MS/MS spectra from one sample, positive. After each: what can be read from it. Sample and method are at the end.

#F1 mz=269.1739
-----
    67.054; 72 C5H7+
    79.054; 34 C6H7+
    81.070; 100 C6H9+
    93.070; 81 C7H9+
    95.085; 33 C7H11+
    107.085; 46 C8H11+
    121.101; 37 C9H13+
    149.132; 66 C11H17+
    159.117; 35 C12H15+
    269.175; 48 precursor
-----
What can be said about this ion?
Composition C15H25O4+; not identified further. Estimated probability 1.00. tR 4.6 min.

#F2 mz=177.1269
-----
    79.054; 8 C6H7+ (C6H10O lost)
    81.070; 12 C6H9+ (C6H8O lost)
    91.054; 8 C7H7+ (C5H10O lost)
    93.070; 16 C7H9+ (C5H8O lost)
    117.070; 12 C9H9+ (C3H8O lost)
    131.085; 12 C10H11+ (C2H6O lost)
    133.101; 14 C10H13+ (C2H4O lost)
    149.132; 10 C11H17+ (CO lost)
    159.117; 27 C12H15+ (H2O lost)
    177.127; 100 precursor
-----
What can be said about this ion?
Composition C12H17O+; not identified further. Estimated probability 1.00. tR 4.6 min.

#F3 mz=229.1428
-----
    57.034; 14 C3H5O+
    67.054; 64 C5H7+
    81.070; 9 C6H9+
    83.086; 6 C6H11+
    95.085; 6 C7H11+
    109.101; 100 C8H13+
    119.085; 9 C9H11+
    155.106; 10 C9H15O2+ (C3H6O2 lost)
    173.117; 23 C9H17O3+ (C3H4O lost)
    229.143; 34 precursor
-----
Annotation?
Ion C12H21O4+, likely [M+H]+ of C12H20O4; structure open. Estimated probability 0.96. tR 4.6 min.

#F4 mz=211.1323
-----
    81.034; 100 C5H5O+
    81.070; 25 C6H9+
    83.049; 35 C5H7O+
    83.086; 45 C6H11+
    91.054; 24 C7H7+
    95.049; 36 C6H7O+
    147.117; 23 C11H15+ (CH2O2 + H2O lost)
    157.101; 26 C12H13+ (3 H2O lost)
    175.111; 25 C12H15O+ (2 H2O lost)
    193.122; 52 C12H17O2+ (H2O lost)
-----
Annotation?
Composition C12H19O3+; not identified further. Estimated probability 1.00. tR 4.7 min.

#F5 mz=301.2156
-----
    71.086; 21 C5H11+
    99.081; 29 C6H11O+
    129.070; 27 C10H9+
    131.085; 28 C10H11+
    141.127; 30 C9H17O+
    143.085; 20 C11H11+
    169.101; 24 C13H13+
    187.112; 27 C13H15O+
    283.205; 29 C20H27O+ (H2O lost)
    301.215; 100 precursor
-----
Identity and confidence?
Composition C20H29O2+; not identified further. Estimated probability 0.99. tR 4.7 min.

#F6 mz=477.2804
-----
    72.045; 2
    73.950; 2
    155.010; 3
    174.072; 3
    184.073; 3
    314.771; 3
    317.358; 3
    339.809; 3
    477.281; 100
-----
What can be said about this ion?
Unassigned. tR 4.7 min.

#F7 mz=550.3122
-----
    60.081; 4 C3H10N+
    86.096; 17 C5H12N+
    104.107; 54 C5H14NO+
    125.000; 6 C2H6O4P+
    184.073; 100 C5H15NO4P+
    185.076; 3
    550.312; 4 precursor
-----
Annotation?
Composition C26H49NO9P+; not identified further. Estimated probability 0.93. tR 4.8 min.

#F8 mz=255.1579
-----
    57.070; 8 C4H9+
    84.959; 11
    109.101; 16 C8H13+
    139.075; 16 C8H11O2+
    149.132; 14 C11H17+
    167.143; 8 C11H19O+ (C3H4O3 lost)
    193.159; 9 C13H21O+ (CH2O3 lost)
    195.138; 100 C12H19O2+ (C2H4O2 lost)
    196.141; 10
    232.928; 21
-----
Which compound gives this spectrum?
Ion C14H23O4+, likely [M+H]+ of C14H22O4; structure open. Estimated probability 0.90. tR 4.8 min.

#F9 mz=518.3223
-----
    60.081; 5 C3H10N+
    86.096; 19 C5H12N+
    104.107; 82 C5H14NO+
    125.000; 7 C2H6O4P+
    184.073; 100 C5H15NO4P+
    185.077; 2
    500.313; 4
    518.324; 7 precursor
-----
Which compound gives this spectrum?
Fragments are those of a lysophosphatidylcholine. Mass fits LPC 18:3, C26H48NO7P, as [M+H]+. Double-bond position and branching are not determined. tR 4.8 min.

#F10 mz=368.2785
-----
    81.070; 9 C6H9+
    93.070; 10 C7H9+
    107.085; 8 C8H11+
    259.205; 8 C18H27O+
    276.231; 17 C18H30NO+ (C3H8O3 lost)
    277.215; 10 C18H29O2+ (C3H9NO2 lost)
    291.232; 11 C19H31O2+ (C2H7NO2 lost)
    308.258; 100 C19H34NO2+ (C2H4O2 lost)
    309.264; 9
    368.279; 43 precursor
-----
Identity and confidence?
Composition C21H38NO4+; not identified further. Estimated probability 1.00. tR 4.8 min.

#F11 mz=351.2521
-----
    67.054; 69 C5H7+
    71.086; 100 C5H11+
    81.070; 56 C6H9+
    93.070; 55 C7H9+
    95.085; 39 C7H11+
    99.080; 86 C6H11O+
    107.085; 40 C8H11+
    151.112; 57 C10H15O+
    277.216; 55 C18H29O2+ (C3H6O2 lost)
    351.253; 38 precursor
-----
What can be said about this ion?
Composition C21H35O4+; not identified further. Estimated probability 1.00. tR 4.9 min.

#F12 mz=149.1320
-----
    67.054; 14 C5H7+ (C6H10 lost)
    69.070; 8 C5H9+ (C6H8 lost)
    79.054; 22 C6H7+ (C5H10 lost)
    81.070; 38 C6H9+ (C5H8 lost)
    93.070; 54 C7H9+ (C4H8 lost)
    107.049; 11
    107.085; 41 C8H11+ (C3H6 lost)
    121.028; 17
    121.101; 18 C9H13+ (C2H4 lost)
    149.132; 100 precursor
-----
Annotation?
Composition C11H17+; not identified further. Estimated probability 1.00. tR 5.0 min.

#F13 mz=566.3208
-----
    60.081; 6 C3H10N+
    86.096; 22 C5H12N+
    104.107; 66 C5H14NO+
    125.000; 8
    184.073; 100
    185.077; 3
    566.324; 2 precursor
-----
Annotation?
Composition C28H50NNaO7P+; not identified further. Estimated probability 0.98. tR 5.0 min.

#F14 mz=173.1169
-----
    57.034; 45 C3H5O+
    71.086; 100 C5H11+
    89.060; 11 C4H9O2+ (C5H8O lost)
    99.080; 75 C6H11O+ (C3H6O2 lost)
    117.091; 30 C6H13O2+ (C3H4O lost)
    122.019; 14
    131.085; 25
    149.940; 15
    150.014; 28
    173.117; 55 precursor
-----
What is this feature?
Composition C9H17O3+; not identified further. Estimated probability 1.00. tR 5.0 min.
Ranked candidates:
[(2R)-2,3-dihydroxypropyl] hexanoate, CCCCCC(=O)OCC(O)CO as [M+H-H2O]+ 0.28
oxiran-2-ylmethyl hexanoate, CCCCCC(=O)OCC1CO1 as [M+H]+ 0.07
not listed 0.65

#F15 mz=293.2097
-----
    67.055; 11 C5H7+
    81.070; 11 C6H9+
    95.049; 44 C6H7O+
    95.086; 23 C7H11+
    121.101; 11 C9H13+
    151.112; 11 C10H15O+
    163.113; 21
    223.133; 24 C13H19O3+ (C5H10 lost)
    275.200; 35 C18H27O2+ (H2O lost)
    293.211; 100 precursor
-----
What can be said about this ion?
Composition C18H29O3+; not identified further. Estimated probability 1.00. tR 5.0 min.

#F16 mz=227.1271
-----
    55.055; 13 C4H7+
    67.054; 22 C5H7+
    71.049; 27 C4H7O+
    81.070; 13 C6H9+
    91.054; 71 C7H7+
    97.101; 46 C7H13+
    107.085; 17 C8H11+
    125.096; 51 C8H13O+
    189.112; 28 C9H17O4+ (C3H2 lost)
    227.127; 100 precursor
-----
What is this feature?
Composition C12H19O4+; not identified further. Estimated probability 0.99. tR 5.0 min.

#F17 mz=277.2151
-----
    67.054; 23 C5H7+
    79.054; 22 C6H7+
    81.070; 28 C6H9+
    93.070; 36 C7H9+
    95.085; 20 C7H11+
    107.085; 28 C8H11+
    121.101; 25 C9H13+
    135.117; 29 C10H15+
    149.132; 19 C11H17+
    277.215; 100 precursor
-----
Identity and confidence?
Composition C18H29O2+; not identified further. Possibly formed in the source. Estimated probability 1.00. tR 5.0 min.

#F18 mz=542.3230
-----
    60.081; 7 C3H10N+
    86.096; 26 C5H12N+
    104.107; 97 C5H14NO+
    105.110; 2
    124.999; 7 C2H6O4P+
    184.073; 100 C5H15NO4P+
    542.321; 6 precursor
-----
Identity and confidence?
[M+H]+ of LPC 20:5, C28H48NO7P (rule-based lipid annotation). Double-bond position and branching are not determined. tR 5.0 min.

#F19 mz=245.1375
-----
    55.055; 24 C4H7+
    57.034; 20 C3H5O+
    67.054; 16 C5H7+
    83.086; 22 C6H11+
    97.101; 80 C7H13+
    107.085; 29 C8H11+
    125.096; 100 C8H13O+
    185.132; 17
    189.112; 54 C9H17O4+ (C3H4O lost)
    245.137; 32 precursor
-----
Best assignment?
Level 3: related to the [M+H]+ ion of Diethyl 2-methyl-3-oxosuccinate, CCOC(=O)C(=O)C(C)C(=O)OCC, with +C3H6 (+42.0470 Da). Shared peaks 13, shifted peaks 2. That gives C12H20O5 ([M+H]+). The formula is firmer than the structure. tR 5.0 min.

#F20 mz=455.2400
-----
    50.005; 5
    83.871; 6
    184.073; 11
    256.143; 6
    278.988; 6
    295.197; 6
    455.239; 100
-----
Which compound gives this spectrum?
No confident match or formula. tR 5.1 min.

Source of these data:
Organism: Mus musculus
MS platform: Q Exactive
Study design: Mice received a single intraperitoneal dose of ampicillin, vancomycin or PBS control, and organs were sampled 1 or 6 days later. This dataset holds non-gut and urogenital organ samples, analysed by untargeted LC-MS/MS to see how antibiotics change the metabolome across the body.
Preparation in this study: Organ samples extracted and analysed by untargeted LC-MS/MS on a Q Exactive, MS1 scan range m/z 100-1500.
Material: heart
Sex: female
Title: ABX 3D Mouse Plates 22-28
Accession: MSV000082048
